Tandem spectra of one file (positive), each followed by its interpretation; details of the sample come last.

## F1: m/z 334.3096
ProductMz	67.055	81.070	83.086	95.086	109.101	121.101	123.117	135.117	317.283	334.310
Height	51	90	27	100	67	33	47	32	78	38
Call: Ion formula C22H40NO+; adduct and structure open. Likely class: Fatty Acyls. It comes off at 351 s.
Peaks: 67.055 C5H7+; 81.070 C6H9+; 83.086 C6H11+; 95.086 C7H11+; 109.101 C8H13+; 121.101 C9H13+; 123.117 C9H15+; 135.117 C10H15+ loss of C12H25NO; 317.283 C22H37O+ loss of NH3; 334.310 C22H40NO+ (precursor)

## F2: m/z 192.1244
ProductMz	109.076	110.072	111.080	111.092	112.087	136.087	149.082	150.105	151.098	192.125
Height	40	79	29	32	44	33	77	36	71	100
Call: Ion formula C9H14N5+; adduct and structure open. It comes off at 349 s.
Peaks: 109.076 C6H9N2+ loss of C3H5N3; 110.072 C5H8N3+ loss of C4H6N2; 111.092 C6H11N2+ loss of C3H3N3; 112.087 C5H10N3+ loss of C4H4N2; 136.087 C7H10N3+ loss of C2H4N2; 149.082 C7H9N4+ loss of C2H5N; 151.098 C7H11N4+ loss of C2H3N; 192.125 C9H14N5+ (precursor)

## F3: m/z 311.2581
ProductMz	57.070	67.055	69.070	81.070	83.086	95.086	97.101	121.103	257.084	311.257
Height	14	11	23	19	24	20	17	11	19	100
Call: Ion formula C19H35O3+; adduct and structure open. Likely class: Glycerolipids. It comes off at 335 s.
Peaks: 57.070 C4H9+; 67.055 C5H7+; 69.070 C5H9+; 81.070 C6H9+; 83.086 C6H11+; 95.086 C7H11+; 97.101 C7H13+; 311.257 C19H35O3+ (precursor)

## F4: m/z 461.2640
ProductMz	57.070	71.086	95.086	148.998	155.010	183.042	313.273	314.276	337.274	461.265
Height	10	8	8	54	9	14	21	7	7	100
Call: Likely formula C21H43O7P ([M+Na]+, ion C21H43NaO7P+). Likely class: Glycerophospholipids. It comes off at 466 s.
Candidates for C21H43O7P [M+Na]+, with the chance of each: CCCCCCCCCCCCCCCC(=O)OCC(O)COP(=O)(O)OCC, p=54%; CCCCCCCCCCCCCCCC(=O)OCC(O)COP(=O)(OC)OC, p=24%; none of these, p=22%
Peaks: 57.070 C4H9+; 71.086 C5H11+; 95.086 C7H11+; 148.998 C2H7NaO4P+; 313.273 C19H37O3+ loss of C2H6NaO4P; 337.274 C19H38NaO3+ loss of C2H5O4P; 461.265 C21H43NaO7P+ (precursor)

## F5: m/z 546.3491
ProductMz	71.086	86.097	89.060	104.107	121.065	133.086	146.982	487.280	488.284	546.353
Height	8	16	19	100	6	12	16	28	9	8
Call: Lipid LPC 18:0 (C26H54NO7P, [M+Na]+), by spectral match. (lysophosphatidylcholine). It comes off at 328 s.
Peaks: 71.086 C5H11+; 86.097 C5H12N+; 104.107 C5H14NO+; 146.982 C2H5NaO4P+; 487.280 C23H45NaO7P+ loss of C3H9N; 546.353 C26H54NNaO7P+ (precursor)

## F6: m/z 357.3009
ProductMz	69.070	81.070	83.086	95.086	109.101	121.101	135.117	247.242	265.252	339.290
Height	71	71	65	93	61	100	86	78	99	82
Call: Lipid MG 18:1 (C21H40O4, [M+H]+), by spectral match. Belongs to monoacylglycerol. It comes off at 345 s.
Peaks: 69.070 C5H9+; 81.070 C6H9+; 83.086 C6H11+; 95.086 C7H11+; 109.101 C8H13+; 121.101 C9H13+; 135.117 C10H15+; 247.242 C18H31+ loss of C3H10O4; 265.252 C18H33O+ loss of C3H8O3; 339.290 C21H39O3+ loss of H2O

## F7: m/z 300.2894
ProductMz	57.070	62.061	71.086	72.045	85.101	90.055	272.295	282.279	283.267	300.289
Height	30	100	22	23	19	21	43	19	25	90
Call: NAE 16:0, C18H37NO2, [M+H]+; N-acylethanolamine by its class-specific fragments. It comes off at 337 s.
Peaks: 57.070 C4H9+; 62.061 C2H8NO+; 71.086 C5H11+; 72.045 C3H6NO+; 85.101 C6H13+; 90.055 C3H8NO2+; 272.295 C17H38NO+ loss of CO; 282.279 C18H36NO+ loss of H2O; 300.289 C18H38NO2+ (precursor)

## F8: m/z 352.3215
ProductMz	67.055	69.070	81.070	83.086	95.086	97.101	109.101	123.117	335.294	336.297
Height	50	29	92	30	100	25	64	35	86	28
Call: Likely formula C22H38O2 ([M+NH4]+, ion C22H42NO2+). Likely class: Fatty Acyls. It comes off at 340 s.
Peaks: 67.055 C5H7+; 69.070 C5H9+; 81.070 C6H9+; 83.086 C6H11+; 95.086 C7H11+; 97.101 C7H13+; 109.101 C8H13+; 123.117 C9H15+; 335.294 C22H39O2+ loss of NH3

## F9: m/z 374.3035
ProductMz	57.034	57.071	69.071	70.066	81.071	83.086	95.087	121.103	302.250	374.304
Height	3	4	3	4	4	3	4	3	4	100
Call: Ion formula C22H41NNaO2+; adduct and structure open. Another ion of the same compound would help confirm this. It comes off at 341 s.
Peaks: 57.034 C3H5O+; 57.071 C4H9+; 69.071 C5H9+; 70.066 C4H8N+; 81.071 C6H9+; 83.086 C6H11+; 95.087 C7H11+; 374.304 C22H41NNaO2+ (precursor)

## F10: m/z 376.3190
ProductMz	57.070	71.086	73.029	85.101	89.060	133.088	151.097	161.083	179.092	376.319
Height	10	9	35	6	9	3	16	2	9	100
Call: Ion formula C22H43NNaO2+; adduct and structure open. Another ion of the same compound would help confirm this. It comes off at 348 s.
Peaks: 57.070 C4H9+; 71.086 C5H11+; 73.029 C3H5O2+; 85.101 C6H13+; 376.319 C22H43NNaO2+ (precursor)

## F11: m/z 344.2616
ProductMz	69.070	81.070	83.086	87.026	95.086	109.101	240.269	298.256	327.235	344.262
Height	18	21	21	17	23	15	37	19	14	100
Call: Likely formula C19H37NO2S ([M+H]+, ion C19H38NO2S+). Likely class: Carboxylic acids and derivatives. It comes off at 338 s.
Candidates for C19H37NO2S [M+H]+, with the chance of each: CCCCCCCCCCCCCCCC1NC(C(=O)O)CS1 (in silico), p=21%; none of these, p=79%
Peaks: 69.070 C5H9+; 81.070 C6H9+; 83.086 C6H11+; 87.026 C4H7S+; 95.086 C7H11+; 109.101 C8H13+; 240.269 C16H34N+ loss of C3H4O2S; 298.256 C18H36NS+ loss of CH2O2; 327.235 C19H35O2S+ loss of NH3; 344.262 C19H38NO2S+ (precursor)

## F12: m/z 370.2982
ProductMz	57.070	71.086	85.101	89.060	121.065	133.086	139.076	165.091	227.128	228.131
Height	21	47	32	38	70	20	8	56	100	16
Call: Likely formula C21H36O4 ([M+NH4]+, ion C21H40NO4+). Likely class: Phenol ethers. It comes off at 329 s.
Candidates for C21H36O4 [M+NH4]+, with the chance of each: CCCCCCC(C)(C)c1ccc(OCCOCCOCCO)cc1, p=30%; none of these, p=70%
Peaks: 57.070 C4H9+; 71.086 C5H11+; 85.101 C6H13+; 121.065 C8H9O+; 139.076 C8H11O2+; 165.091 C10H13O2+; 227.128 C12H19O4+ loss of C9H21N

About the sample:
Sample origin: Mus musculus
Acquired on: Q-Exactive
Preparation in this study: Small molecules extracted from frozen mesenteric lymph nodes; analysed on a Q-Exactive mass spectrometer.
Medium: high-fat diet
Genotype: LDLR knockout
Material: mesenteric lymph node
Project: Mouse Mesenteric Lymph Node Metabolites
